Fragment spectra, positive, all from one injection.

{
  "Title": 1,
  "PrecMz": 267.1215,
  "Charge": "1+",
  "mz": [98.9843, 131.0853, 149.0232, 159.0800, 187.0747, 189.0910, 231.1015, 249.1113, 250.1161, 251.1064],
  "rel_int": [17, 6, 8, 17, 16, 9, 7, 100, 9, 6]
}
Ion C14H19O5+, likely [M+H]+ of C14H18O5; structure open. Elutes at 7.5 min.
Assigned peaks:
- 131.0853 C10H11+
- 149.0232 C8H5O3+
- 159.0800 C11H11O+
- 187.0747 C12H11O2+
- 189.0910 C12H13O2+
- 231.1015 C14H15O3+
- 249.1113 C14H17O4+

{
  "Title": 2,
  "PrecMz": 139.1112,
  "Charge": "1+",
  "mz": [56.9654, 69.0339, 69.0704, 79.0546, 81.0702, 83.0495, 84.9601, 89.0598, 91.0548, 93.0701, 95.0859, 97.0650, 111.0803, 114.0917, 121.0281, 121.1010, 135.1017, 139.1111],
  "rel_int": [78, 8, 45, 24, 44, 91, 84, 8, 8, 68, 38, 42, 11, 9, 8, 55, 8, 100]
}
The ion is C9H15O+. Elutes at 7.5 min.
Structure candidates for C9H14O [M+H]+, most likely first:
- Trans,cis-2,6-Nonadienal, CCC=CCCC=CC=O, p=0.14
- 7-methyloct-6-en-1-yn-3-ol, C#CC(O)CCC=C(C)C, p=0.05
- CC(C)C1C=CC(=O)CC1, p=0.05
- something else, p=0.76
Assigned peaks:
- 69.0339 C4H5O+
- 69.0704 C5H9+
- 79.0546 C6H7+
- 81.0702 C6H9+
- 83.0495 C5H7O+
- 91.0548 C7H7+
- 93.0701 C7H9+
- 95.0859 C7H11+
- 97.0650 C6H9O+
- 111.0803 C7H11O+
- 121.1010 C9H13+
- 139.1111 C9H15O+ precursor

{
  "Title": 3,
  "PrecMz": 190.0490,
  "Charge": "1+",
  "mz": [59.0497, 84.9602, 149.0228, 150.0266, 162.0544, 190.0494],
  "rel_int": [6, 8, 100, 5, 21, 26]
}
The ion is C10H8NO3+. Elutes at 7.5 min.
Assigned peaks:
- 149.0228 C8H5O3+
- 162.0544 C9H8NO2+
- 190.0494 C10H8NO3+ precursor

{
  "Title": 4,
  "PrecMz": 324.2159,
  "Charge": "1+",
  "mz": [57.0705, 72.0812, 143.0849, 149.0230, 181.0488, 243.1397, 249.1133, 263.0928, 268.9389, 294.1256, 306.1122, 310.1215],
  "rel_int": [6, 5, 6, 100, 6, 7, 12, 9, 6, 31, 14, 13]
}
Ion C18H30NO4+, likely [M+NH4]+ of C18H26O4; structure open. Likely class: Benzene and substituted derivatives. Elutes at 7.6 min.
Structure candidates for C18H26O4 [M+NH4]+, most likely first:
- Dipentyl phthalate, CCCCCOC(=O)c1ccccc1C(=O)OCCCCC, p=0.30
- Monoisodecyl phthalate, CC(C)CCCCCCCOC(=O)c1ccccc1C(=O)O, p=0.03
- something else, p=0.67
Assigned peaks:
- 57.0705 C4H9+
- 143.0849 C11H11+
- 149.0230 C8H5O3+
- 181.0488 C9H9O4+

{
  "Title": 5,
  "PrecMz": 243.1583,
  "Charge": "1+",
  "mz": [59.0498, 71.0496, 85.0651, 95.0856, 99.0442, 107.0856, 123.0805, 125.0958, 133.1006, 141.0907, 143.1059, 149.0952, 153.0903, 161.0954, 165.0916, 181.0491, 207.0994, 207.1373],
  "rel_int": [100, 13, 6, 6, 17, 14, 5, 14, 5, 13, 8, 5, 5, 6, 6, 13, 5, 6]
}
The ion is C13H23O4+. Elutes at 7.6 min.
Assigned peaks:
- 59.0498 C3H7O+
- 71.0496 C4H7O+
- 85.0651 C5H9O+
- 95.0856 C7H11+
- 99.0442 C5H7O2+
- 107.0856 C8H11+
- 123.0805 C8H11O+
- 125.0958 C8H13O+
- 133.1006 C10H13+
- 141.0907 C8H13O2+
- 143.1059 C8H15O2+
- 149.0952 C10H13O+
- 153.0903 C9H13O2+
- 161.0954 C11H13O+
- 165.0916 C10H13O2+
- 207.1373 C13H19O2+

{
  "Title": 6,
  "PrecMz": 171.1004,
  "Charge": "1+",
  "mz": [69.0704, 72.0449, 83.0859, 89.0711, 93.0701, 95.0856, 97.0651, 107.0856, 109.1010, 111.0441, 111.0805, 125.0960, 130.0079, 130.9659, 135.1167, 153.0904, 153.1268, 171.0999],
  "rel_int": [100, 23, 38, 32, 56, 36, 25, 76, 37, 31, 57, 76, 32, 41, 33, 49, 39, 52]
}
Ion C9H15O3+, likely [M+H]+ of C9H14O3; structure open. Elutes at 7.6 min.
Structure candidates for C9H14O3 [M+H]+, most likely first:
- 4-hydroxybut-2-enyl 2-methylbut-2-enoate, CC=C(C)C(=O)OCC=CCO, p=0.18
- [(Z)-hex-2-enyl] 2-oxopropanoate, CCCC=CCOC(=O)C(C)=O, p=0.04
- something else, p=0.78
Assigned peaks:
- 69.0704 C5H9+
- 83.0859 C6H11+
- 93.0701 C7H9+
- 95.0856 C7H11+
- 97.0651 C6H9O+
- 107.0856 C8H11+
- 109.1010 C8H13+
- 111.0441 C6H7O2+
- 111.0805 C7H11O+
- 125.0960 C8H13O+
- 153.0904 C9H13O2+
- 171.0999 C9H15O3+ precursor

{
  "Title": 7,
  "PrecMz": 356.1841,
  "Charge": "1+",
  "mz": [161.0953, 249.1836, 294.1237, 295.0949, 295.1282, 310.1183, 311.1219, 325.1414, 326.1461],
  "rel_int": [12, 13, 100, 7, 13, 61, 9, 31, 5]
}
Neutral formula C21H25NO4 ([M+H]+); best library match Glaucine, SMILES COc1cc2c(cc1OC)-c1c(OC)c(OC)cc3c1C(C2)N(C)CC3. Class: Alkaloids and derivatives / Aporphines. Elutes at 7.6 min.
Assigned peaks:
- 294.1237 C19H18O3+•
- 310.1183 C19H18O4+•
- 325.1414 C20H21O4+

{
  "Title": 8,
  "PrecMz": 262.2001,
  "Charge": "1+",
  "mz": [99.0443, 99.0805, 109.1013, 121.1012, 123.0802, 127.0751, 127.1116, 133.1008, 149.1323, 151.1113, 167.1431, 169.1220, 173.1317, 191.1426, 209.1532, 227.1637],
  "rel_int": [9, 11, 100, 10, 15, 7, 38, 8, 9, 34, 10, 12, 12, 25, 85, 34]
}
Ion C13H28NO4+, likely [M+NH4]+ of C13H24O4; structure open. Elutes at 7.6 min.
Structure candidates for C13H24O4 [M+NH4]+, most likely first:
- CC(=O)CCC(O)C1(C)CCC(C(C)(C)O)O1, p=0.11
- something else, p=0.89
Assigned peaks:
- 99.0443 C5H7O2+
- 99.0805 C6H11O+
- 109.1013 C8H13+
- 121.1012 C9H13+
- 123.0802 C8H11O+
- 127.0751 C7H11O2+
- 127.1116 C8H15O+
- 133.1008 C10H13+
- 149.1323 C11H17+
- 151.1113 C10H15O+
- 167.1431 C11H19O+
- 169.1220 C10H17O2+
- 173.1317 C13H17+
- 191.1426 C13H19O+
- 209.1532 C13H21O2+
- 227.1637 C13H23O3+

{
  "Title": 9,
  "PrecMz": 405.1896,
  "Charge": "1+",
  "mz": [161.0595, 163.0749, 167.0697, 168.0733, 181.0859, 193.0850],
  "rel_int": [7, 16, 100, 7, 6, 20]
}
The ion is C22H29O7+. Elutes at 7.6 min.
Assigned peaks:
- 161.0595 C10H9O2+
- 163.0749 C10H11O2+
- 167.0697 C9H11O3+
- 181.0859 C10H13O3+
- 193.0850 C11H13O3+

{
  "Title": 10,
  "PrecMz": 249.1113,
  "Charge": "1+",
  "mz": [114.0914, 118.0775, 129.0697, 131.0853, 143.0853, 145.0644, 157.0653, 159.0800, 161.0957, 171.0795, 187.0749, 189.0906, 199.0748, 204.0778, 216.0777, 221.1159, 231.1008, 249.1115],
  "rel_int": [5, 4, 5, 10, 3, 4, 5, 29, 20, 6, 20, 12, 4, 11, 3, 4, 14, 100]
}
The ion is C14H17O4+. Elutes at 7.6 min.
Assigned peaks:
- 118.0775 C9H10+•
- 129.0697 C10H9+
- 131.0853 C10H11+
- 143.0853 C11H11+
- 145.0644 C10H9O+
- 157.0653 C11H9O+
- 159.0800 C11H11O+
- 161.0957 C11H13O+
- 171.0795 C12H11O+
- 187.0749 C12H11O2+
- 189.0906 C12H13O2+
- 199.0748 C13H11O2+
- 204.0778 C12H12O3+•
- 216.0777 C13H12O3+•
- 221.1159 C13H17O3+
- 231.1008 C14H15O3+
- 249.1115 C14H17O4+ precursor

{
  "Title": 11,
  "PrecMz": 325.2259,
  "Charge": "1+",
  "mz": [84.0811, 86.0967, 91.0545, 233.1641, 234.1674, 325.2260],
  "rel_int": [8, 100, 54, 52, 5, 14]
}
Denatonium, C21H29N2O, [M]+, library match (level 2). SMILES CC[N+](CC)(CC(=O)Nc1c(C)cccc1C)Cc1ccccc1 No standard was run, so an isomer is possible. (Organic acids and derivatives / Carboxylic acids and derivatives). Elutes at 7.7 min.
Assigned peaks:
- 84.0811 C5H10N+
- 86.0967 C5H12N+
- 91.0545 C7H7+ benzyl/tropylium
- 233.1641 C14H21N2O+
- 325.2260 C21H29N2O+ precursor

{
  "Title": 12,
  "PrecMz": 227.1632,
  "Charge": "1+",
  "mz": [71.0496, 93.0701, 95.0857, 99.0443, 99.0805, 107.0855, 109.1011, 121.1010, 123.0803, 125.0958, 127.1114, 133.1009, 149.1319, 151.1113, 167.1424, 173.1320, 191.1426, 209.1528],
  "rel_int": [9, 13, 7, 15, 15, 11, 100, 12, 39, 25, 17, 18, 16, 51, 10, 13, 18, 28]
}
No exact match. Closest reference: 7-methylidene-10-oxo-4-propan-2-ylundec-5-enoic acid, C=C(C=CC(CCC(=O)O)C(C)C)CCC(C)=O ([M+H]+ 253.1798), shifted by -26.0157 (-C2H2). So [M+H]+ of C13H22O3. The formula is firmer than the structure. Elutes at 7.7 min.
Assigned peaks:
- 71.0496 C4H7O+
- 93.0701 C7H9+
- 95.0857 C7H11+
- 99.0443 C5H7O2+
- 107.0855 C8H11+
- 109.1011 C8H13+
- 121.1010 C9H13+
- 123.0803 C8H11O+
- 127.1114 C8H15O+
- 133.1009 C10H13+
- 149.1319 C11H17+
- 151.1113 C10H15O+
- 167.1424 C11H19O+
- 173.1320 C13H17+
- 191.1426 C13H19O+
- 209.1528 C13H21O2+

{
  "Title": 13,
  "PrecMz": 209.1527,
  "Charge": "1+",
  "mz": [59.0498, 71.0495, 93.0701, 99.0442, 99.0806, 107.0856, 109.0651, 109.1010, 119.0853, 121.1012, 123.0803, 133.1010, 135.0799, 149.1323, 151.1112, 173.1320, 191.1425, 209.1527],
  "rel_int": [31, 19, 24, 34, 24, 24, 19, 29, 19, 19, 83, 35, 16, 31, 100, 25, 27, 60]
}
The ion is C13H21O2+. Elutes at 7.7 min.
Assigned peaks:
- 59.0498 C3H7O+
- 71.0495 C4H7O+
- 93.0701 C7H9+
- 99.0442 C5H7O2+
- 99.0806 C6H11O+
- 107.0856 C8H11+
- 109.0651 C7H9O+
- 109.1010 C8H13+
- 119.0853 C9H11+
- 121.1012 C9H13+
- 123.0803 C8H11O+
- 133.1010 C10H13+
- 135.0799 C9H11O+
- 149.1323 C11H17+
- 151.1112 C10H15O+
- 173.1320 C13H17+
- 191.1425 C13H19O+
- 209.1527 C13H21O2+ precursor

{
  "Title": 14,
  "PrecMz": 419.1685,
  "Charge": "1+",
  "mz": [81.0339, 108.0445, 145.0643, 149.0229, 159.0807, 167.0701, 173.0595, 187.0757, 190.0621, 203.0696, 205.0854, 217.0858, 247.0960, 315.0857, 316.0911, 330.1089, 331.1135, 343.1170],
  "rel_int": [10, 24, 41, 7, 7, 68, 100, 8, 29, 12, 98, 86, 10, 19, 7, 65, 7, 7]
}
C22H26O8, [M+H]+: syringaresinol or an isomer (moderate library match). COc1cc(C2OCC3C(c4cc(OC)c(O)c(OC)c4)OCC23)cc(OC)c1O. Class: Lignans, neolignans and related compounds > Furanoid lignans. Elutes at 7.7 min.
Assigned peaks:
- 145.0643 C10H9O+
- 159.0807 C11H11O+
- 167.0701 C9H11O3+
- 173.0595 C11H9O2+
- 187.0757 C12H11O2+
- 190.0621 C11H10O3+•
- 203.0696 C12H11O3+
- 205.0854 C12H13O3+
- 217.0858 C13H13O3+
- 315.0857 C17H15O6+
- 330.1089 C18H18O6+•

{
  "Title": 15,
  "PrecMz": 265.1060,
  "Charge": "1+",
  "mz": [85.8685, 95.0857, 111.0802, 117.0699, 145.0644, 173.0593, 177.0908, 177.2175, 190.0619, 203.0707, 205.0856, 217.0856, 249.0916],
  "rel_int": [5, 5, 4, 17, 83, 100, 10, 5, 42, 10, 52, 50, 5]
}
The ion is C14H17O5+. Elutes at 7.7 min.
Assigned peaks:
- 95.0857 C7H11+
- 111.0802 C7H11O+
- 117.0699 C9H9+
- 145.0644 C10H9O+
- 173.0593 C11H9O2+
- 177.0908 C11H13O2+
- 190.0619 C11H10O3+•
- 203.0707 C12H11O3+
- 205.0856 C12H13O3+
- 217.0856 C13H13O3+

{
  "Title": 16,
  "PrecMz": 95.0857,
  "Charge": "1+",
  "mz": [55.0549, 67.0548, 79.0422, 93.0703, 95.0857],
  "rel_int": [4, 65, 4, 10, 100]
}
The ion is C7H11+. Elutes at 7.7 min.
Assigned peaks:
- 55.0549 C4H7+
- 67.0548 C5H7+
- 95.0857 C7H11+ precursor

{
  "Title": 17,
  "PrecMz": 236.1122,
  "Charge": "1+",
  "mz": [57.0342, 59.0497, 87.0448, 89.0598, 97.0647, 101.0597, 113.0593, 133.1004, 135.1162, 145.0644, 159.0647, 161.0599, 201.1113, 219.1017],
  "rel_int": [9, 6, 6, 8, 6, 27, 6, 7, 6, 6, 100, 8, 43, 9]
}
Ion C9H18NO6+, likely [M+NH4]+ of C9H14O6; structure open. Elutes at 7.7 min.
Structure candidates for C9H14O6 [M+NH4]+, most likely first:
- 1,1-diacetyloxypropan-2-yl acetate, CC(=O)OC(C)C(OC(C)=O)OC(C)=O, p=0.36
- triacetin, CC(=O)OCC(COC(C)=O)OC(C)=O, p=0.20
- 3,3-diacetyloxypropyl acetate, CC(=O)OCCC(OC(C)=O)OC(C)=O, p=0.04
- [1-acetyloxy-3-(2-oxoethoxy)propyl] acetate, CC(=O)OC(CCOCC=O)OC(C)=O, p=0.03
- something else, p=0.37
Assigned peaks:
- 57.0342 C3H5O+
- 59.0497 C3H7O+
- 87.0448 C4H7O2+
- 89.0598 C4H9O2+
- 97.0647 C6H9O+
- 101.0597 C5H9O2+
- 113.0593 C6H9O2+
- 159.0647 C7H11O4+

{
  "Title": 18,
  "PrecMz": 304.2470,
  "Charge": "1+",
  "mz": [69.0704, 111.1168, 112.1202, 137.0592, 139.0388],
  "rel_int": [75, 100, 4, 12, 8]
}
The ion is C16H34NO4+. Likely class: Carboxylic acids and derivatives. Elutes at 7.8 min.
Assigned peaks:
- 69.0704 C5H9+
- 111.1168 C8H15+
- 137.0592 C8H9O2+

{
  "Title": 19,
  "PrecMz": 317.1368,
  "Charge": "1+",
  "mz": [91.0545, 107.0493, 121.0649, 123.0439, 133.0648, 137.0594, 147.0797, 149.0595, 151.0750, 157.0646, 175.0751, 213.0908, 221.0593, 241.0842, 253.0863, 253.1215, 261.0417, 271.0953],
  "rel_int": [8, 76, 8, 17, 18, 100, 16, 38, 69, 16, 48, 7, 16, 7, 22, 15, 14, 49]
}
Ion C18H21O5+, likely [M+H]+ of C18H20O5; structure open. Elutes at 7.8 min.
Assigned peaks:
- 91.0545 C7H7+
- 107.0493 C7H7O+
- 121.0649 C8H9O+
- 123.0439 C7H7O2+
- 133.0648 C9H9O+
- 137.0594 C8H9O2+
- 147.0797 C10H11O+
- 149.0595 C9H9O2+
- 151.0750 C9H11O2+
- 157.0646 C11H9O+
- 175.0751 C11H11O2+
- 213.0908 C14H13O2+
- 221.0593 C15H9O2+
- 241.0842 C15H13O3+
- 253.0863 C16H13O3+
- 253.1215 C17H17O2+
- 271.0953 C16H15O4+

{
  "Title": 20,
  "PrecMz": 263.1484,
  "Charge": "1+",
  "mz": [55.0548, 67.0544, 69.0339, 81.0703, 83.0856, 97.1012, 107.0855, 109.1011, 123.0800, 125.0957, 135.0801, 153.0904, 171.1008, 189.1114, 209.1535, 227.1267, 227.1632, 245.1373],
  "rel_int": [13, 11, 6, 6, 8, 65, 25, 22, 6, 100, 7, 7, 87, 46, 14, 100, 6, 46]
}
Level 3: C12H22O6 | [M+H]+ | MG 9:1;O2 or isomer. (monoacylglycerol). Elutes at 7.8 min.
Assigned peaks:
- 55.0548 C4H7+
- 67.0544 C5H7+
- 69.0339 C4H5O+
- 81.0703 C6H9+
- 83.0856 C6H11+
- 97.1012 C7H13+
- 107.0855 C8H11+
- 109.1011 C8H13+
- 125.0957 C8H13O+
- 135.0801 C9H11O+
- 153.0904 C9H13O2+
- 171.1008 C9H15O3+
- 189.1114 C9H17O4+
- 227.1267 C12H19O4+
- 245.1373 C12H21O5+

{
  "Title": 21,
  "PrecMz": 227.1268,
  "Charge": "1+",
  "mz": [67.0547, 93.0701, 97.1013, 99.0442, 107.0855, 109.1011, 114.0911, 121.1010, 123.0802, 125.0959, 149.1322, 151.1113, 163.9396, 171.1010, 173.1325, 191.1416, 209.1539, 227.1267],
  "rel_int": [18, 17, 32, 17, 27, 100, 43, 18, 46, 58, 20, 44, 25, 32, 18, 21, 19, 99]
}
The ion is C12H19O4+. Elutes at 7.8 min.
Structure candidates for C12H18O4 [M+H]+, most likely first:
- C#CCOC(=O)CCCCCCCC(=O)O (in silico), p=0.09
- [(2E,6E)-8-acetyloxyocta-2,6-dienyl] acetate, CC(=O)OCC=CCCC=CCOC(C)=O, p=0.05
- something else, p=0.86
Assigned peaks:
- 67.0547 C5H7+
- 93.0701 C7H9+
- 97.1013 C7H13+
- 99.0442 C5H7O2+
- 107.0855 C8H11+
- 109.1011 C8H13+
- 121.1010 C9H13+
- 123.0802 C8H11O+
- 125.0959 C8H13O+
- 149.1322 C11H17+
- 151.1113 C10H15O+
- 171.1010 C9H15O3+
- 227.1267 C12H19O4+ precursor

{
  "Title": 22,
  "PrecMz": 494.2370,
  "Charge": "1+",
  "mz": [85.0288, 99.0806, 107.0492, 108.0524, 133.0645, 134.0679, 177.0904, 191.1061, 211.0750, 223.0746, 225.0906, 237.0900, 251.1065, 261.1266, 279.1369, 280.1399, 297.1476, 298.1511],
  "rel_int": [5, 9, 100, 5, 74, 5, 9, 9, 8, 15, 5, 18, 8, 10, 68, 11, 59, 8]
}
Ion C25H36NO9+, likely [M+NH4]+ of C25H32O9; structure open. Elutes at 7.9 min.
Structure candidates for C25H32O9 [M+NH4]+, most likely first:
- O=C(CCc1ccc(O)cc1)CC(CCc1ccc(O)cc1)OC1OC(CO)C(O)C(O)C1O, p=0.30
- something else, p=0.70
Assigned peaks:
- 85.0288 C4H5O2+
- 99.0806 C6H11O+
- 107.0492 C7H7O+
- 133.0645 C9H9O+
- 177.0904 C11H13O2+
- 191.1061 C12H15O2+
- 211.0750 C14H11O2+
- 223.0746 C15H11O2+
- 225.0906 C15H13O2+
- 237.0900 C16H13O2+
- 251.1065 C17H15O2+
- 261.1266 C19H17O+
- 297.1476 C19H21O3+

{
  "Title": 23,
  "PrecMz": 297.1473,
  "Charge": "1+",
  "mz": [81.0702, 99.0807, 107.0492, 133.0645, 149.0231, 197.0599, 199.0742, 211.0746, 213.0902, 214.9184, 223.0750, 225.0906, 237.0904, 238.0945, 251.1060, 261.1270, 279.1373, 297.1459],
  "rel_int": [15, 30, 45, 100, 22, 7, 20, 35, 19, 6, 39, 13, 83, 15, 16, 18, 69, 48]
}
The ion is C19H21O3+. Elutes at 7.9 min.
Assigned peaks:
- 81.0702 C6H9+
- 99.0807 C6H11O+
- 107.0492 C7H7O+
- 133.0645 C9H9O+
- 149.0231 C8H5O3+
- 197.0599 C13H9O2+
- 199.0742 C13H11O2+
- 211.0746 C14H11O2+
- 213.0902 C14H13O2+
- 223.0750 C15H11O2+
- 225.0906 C15H13O2+
- 237.0904 C16H13O2+
- 251.1060 C17H15O2+
- 261.1270 C19H17O+
- 279.1373 C19H19O2+
- 297.1459 C19H21O3+ precursor

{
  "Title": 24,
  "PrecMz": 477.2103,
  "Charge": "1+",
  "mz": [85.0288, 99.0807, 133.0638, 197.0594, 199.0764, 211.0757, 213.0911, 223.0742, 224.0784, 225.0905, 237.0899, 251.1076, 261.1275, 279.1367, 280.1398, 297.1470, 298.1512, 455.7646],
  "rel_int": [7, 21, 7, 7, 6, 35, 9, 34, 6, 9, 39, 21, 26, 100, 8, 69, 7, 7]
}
Ion C25H33O9+, likely [M+H]+ of C25H32O9; structure open. Elutes at 7.9 min.
Assigned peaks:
- 85.0288 C4H5O2+
- 99.0807 C6H11O+
- 133.0638 C9H9O+
- 197.0594 C13H9O2+
- 211.0757 C14H11O2+
- 213.0911 C14H13O2+
- 223.0742 C15H11O2+
- 225.0905 C15H13O2+
- 237.0899 C16H13O2+
- 251.1076 C17H15O2+
- 261.1275 C19H17O+
- 279.1367 C19H19O2+
- 297.1470 C19H21O3+

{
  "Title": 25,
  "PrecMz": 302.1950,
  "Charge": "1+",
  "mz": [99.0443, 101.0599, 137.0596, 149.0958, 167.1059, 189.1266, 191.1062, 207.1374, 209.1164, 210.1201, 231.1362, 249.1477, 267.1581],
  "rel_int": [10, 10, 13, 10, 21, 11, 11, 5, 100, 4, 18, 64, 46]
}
Ion C15H28NO5+, likely [M+NH4]+ of C15H24O5; structure open. Elutes at 7.9 min.
Assigned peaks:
- 99.0443 C5H7O2+
- 101.0599 C5H9O2+
- 137.0596 C8H9O2+
- 149.0958 C10H13O+
- 167.1059 C10H15O2+
- 189.1266 C13H17O+
- 191.1062 C12H15O2+
- 207.1374 C13H19O2+
- 209.1164 C12H17O3+
- 249.1477 C15H21O3+
- 267.1581 C15H23O4+

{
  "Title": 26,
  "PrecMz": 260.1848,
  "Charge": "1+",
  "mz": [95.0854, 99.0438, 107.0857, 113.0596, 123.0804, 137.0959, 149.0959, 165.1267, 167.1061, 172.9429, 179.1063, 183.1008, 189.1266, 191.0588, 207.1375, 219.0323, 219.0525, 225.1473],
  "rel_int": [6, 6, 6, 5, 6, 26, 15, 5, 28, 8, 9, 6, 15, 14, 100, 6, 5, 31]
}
Ion C13H26NO4+, likely [M+NH4]+ of C13H22O4; structure open. Elutes at 7.9 min.
Assigned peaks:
- 95.0854 C7H11+
- 99.0438 C5H7O2+
- 107.0857 C8H11+
- 113.0596 C6H9O2+
- 123.0804 C8H11O+
- 137.0959 C9H13O+
- 149.0959 C10H13O+
- 165.1267 C11H17O+
- 167.1061 C10H15O2+
- 179.1063 C11H15O2+
- 183.1008 C10H15O3+
- 189.1266 C13H17O+
- 207.1375 C13H19O2+
- 225.1473 C13H21O3+

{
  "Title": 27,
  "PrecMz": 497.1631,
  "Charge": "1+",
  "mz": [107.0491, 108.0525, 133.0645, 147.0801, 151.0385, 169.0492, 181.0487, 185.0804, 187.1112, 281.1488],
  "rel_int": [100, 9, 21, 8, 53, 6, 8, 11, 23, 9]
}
Ion C23H29O12+, likely [M+H]+ of C23H28O12; structure open. Likely class: Tannins. Elutes at 7.9 min.
Structure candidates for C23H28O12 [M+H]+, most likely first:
- COc1cc(C(=O)OCC2OC(Oc3cc(OC)c(OC)c(OC)c3)C(O)C(O)C2O)ccc1O, p=0.13
- something else, p=0.87
Assigned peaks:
- 107.0491 C7H7O+
- 133.0645 C9H9O+
- 147.0801 C10H11O+
- 151.0385 C8H7O3+
- 169.0492 C8H9O4+
- 181.0487 C9H9O4+
- 185.0804 C9H13O4+
- 187.1112 C13H15O+

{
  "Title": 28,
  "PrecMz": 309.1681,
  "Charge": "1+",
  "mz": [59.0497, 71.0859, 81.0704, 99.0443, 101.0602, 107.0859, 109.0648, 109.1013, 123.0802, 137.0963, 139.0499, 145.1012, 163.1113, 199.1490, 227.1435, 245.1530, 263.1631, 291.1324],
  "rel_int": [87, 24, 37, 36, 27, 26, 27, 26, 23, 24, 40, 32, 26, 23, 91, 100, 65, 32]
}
Ion C17H25O5+, likely [M+H]+ of C17H24O5; structure open. Elutes at 7.9 min.
Structure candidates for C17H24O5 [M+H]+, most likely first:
- CC1(C(=O)O)CCCC2(C)C1CC(O)C1=CC(=O)CCC12O, p=0.07
- C=CC1CCC2C(C=C)C(O)OC3OC4(C)CCC1C32OO4, p=0.05
- C=CCC1C(=O)OC2OC3(C)CCC4C(C)CCC1C24OO3, p=0.03
- something else, p=0.85
Assigned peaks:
- 59.0497 C3H7O+
- 71.0859 C5H11+
- 81.0704 C6H9+
- 99.0443 C5H7O2+
- 101.0602 C5H9O2+
- 107.0859 C8H11+
- 109.0648 C7H9O+
- 109.1013 C8H13+
- 123.0802 C8H11O+
- 137.0963 C9H13O+
- 145.1012 C11H13+
- 163.1113 C11H15O+
- 199.1490 C15H19+
- 227.1435 C16H19O+
- 245.1530 C16H21O2+
- 263.1631 C16H23O3+

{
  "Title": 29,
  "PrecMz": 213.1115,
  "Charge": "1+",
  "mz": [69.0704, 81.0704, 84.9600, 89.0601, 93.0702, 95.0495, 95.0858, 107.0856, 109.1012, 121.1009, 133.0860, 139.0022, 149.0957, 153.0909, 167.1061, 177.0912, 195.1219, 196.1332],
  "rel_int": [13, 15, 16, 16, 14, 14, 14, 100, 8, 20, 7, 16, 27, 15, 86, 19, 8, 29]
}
Ion C11H17O4+, likely [M+H]+ of C11H16O4; structure open. Elutes at 7.9 min.
Assigned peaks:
- 69.0704 C5H9+
- 81.0704 C6H9+
- 89.0601 C4H9O2+
- 93.0702 C7H9+
- 95.0495 C6H7O+
- 95.0858 C7H11+
- 107.0856 C8H11+
- 109.1012 C8H13+
- 121.1009 C9H13+
- 133.0860 C6H13O3+
- 149.0957 C10H13O+
- 153.0909 C9H13O2+
- 167.1061 C10H15O2+
- 177.0912 C11H13O2+

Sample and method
The study covers: Bacteria, Fungi
Instrument: Q Exactive Plus
Material: building material coupon swab
Setting: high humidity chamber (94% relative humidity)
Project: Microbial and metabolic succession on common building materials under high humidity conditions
